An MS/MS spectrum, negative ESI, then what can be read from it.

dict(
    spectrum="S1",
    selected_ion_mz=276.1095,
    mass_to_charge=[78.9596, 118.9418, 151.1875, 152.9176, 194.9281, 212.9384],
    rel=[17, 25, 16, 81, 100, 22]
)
No annotation. Collision energy 27.5.
